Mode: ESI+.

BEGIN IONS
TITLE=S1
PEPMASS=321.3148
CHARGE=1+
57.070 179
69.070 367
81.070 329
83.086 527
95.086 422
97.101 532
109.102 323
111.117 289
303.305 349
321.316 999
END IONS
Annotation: Ion formula C22H41O+; adduct and structure open. Elutes at 5.8 min. CE 27.5.
Peak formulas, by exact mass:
- m/z 321.316 C22H41O+ (precursor)
- m/z 303.305 C22H39+ (H2O lost)
- m/z 111.117 C8H15+
- m/z 109.102 C8H13+
- m/z 97.101 C7H13+
- m/z 95.086 C7H11+
- m/z 83.086 C6H11+
- m/z 81.070 C6H9+
- m/z 69.070 C5H9+
- m/z 57.070 C4H9+

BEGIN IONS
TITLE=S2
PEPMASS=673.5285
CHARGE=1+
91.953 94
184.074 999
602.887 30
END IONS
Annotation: SM 32:2;O2, C37H73N2O6P, [M+H]+; sphingomyelin by its class-specific fragments. Elutes at 6.0 min. CE 27.5.
Peak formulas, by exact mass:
- m/z 184.074 C5H15NO4P+

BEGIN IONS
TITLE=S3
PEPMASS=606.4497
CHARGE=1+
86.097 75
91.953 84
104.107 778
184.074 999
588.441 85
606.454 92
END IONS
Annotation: Level 3: LPC 24:1 | C32H64NO7P | [M+H]+. The chain is known only by its carbons and double bonds. Elutes at 6.0 min. CE 27.5.
Peak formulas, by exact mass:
- m/z 606.454 C32H65NO7P+ (precursor)
- m/z 588.441 C32H63NO6P+ (H2O lost)
- m/z 184.074 C5H15NO4P+
- m/z 104.107 C5H14NO+
- m/z 86.097 C5H12N+

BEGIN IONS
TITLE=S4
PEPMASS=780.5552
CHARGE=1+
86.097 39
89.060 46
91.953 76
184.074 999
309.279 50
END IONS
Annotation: Lipid: PC 36:5 (C44H78NO8P, [M+H]+). Sum composition; the individual chains are not resolved. Elutes at 6.1 min. CE 27.5.
Peak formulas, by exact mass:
- m/z 309.279 C20H37O2+
- m/z 184.074 C5H15NO4P+

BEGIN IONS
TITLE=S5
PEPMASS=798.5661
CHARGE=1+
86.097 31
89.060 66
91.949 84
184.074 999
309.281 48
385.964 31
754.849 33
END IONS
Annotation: [M+H]+ of PC 36:4;O, C44H80NO9P. Elutes at 6.1 min. CE 27.5.
Peak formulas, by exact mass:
- m/z 309.281 C20H37O2+
- m/z 184.074 C5H15NO4P+

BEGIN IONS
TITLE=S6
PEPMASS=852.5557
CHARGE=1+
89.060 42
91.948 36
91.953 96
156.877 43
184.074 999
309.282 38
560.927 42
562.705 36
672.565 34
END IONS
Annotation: phosphatidylcholine; PC 42:11; C50H78NO8P; [M+H]+. Elutes at 6.3 min. CE 27.5.
Peak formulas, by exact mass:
- m/z 184.074 C5H15NO4P+

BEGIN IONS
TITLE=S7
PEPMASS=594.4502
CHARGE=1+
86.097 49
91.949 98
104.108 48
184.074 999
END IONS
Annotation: Level 3: LPC 23:0 | C31H64NO7P | [M+H]+. Elutes at 6.3 min. CE 27.5.
Peak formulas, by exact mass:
- m/z 184.074 C5H15NO4P+
- m/z 104.108 C5H14NO+
- m/z 86.097 C5H12N+

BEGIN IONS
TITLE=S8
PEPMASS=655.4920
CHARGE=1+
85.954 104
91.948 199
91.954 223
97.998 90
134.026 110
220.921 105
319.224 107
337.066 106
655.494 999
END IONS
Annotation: Unassigned. Elutes at 6.4 min. CE 27.5.

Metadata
Organism: Mus musculus
Acquired on: Thermo Q Exactive Orbitrap
Treatment: dimethyl fumarate
Material: blood plasma
Medium: control diet
Run details: chromatography: Reversed phase; Thermo Acclaim C30 (150 x 2.1mm,3um); diet: ctrl; sample source: Plasma
Project: Diet modulates the protective effects of dimethyl fumarate mediated by the immunometabolic neutrophil receptor HCA2 - Lipidomics
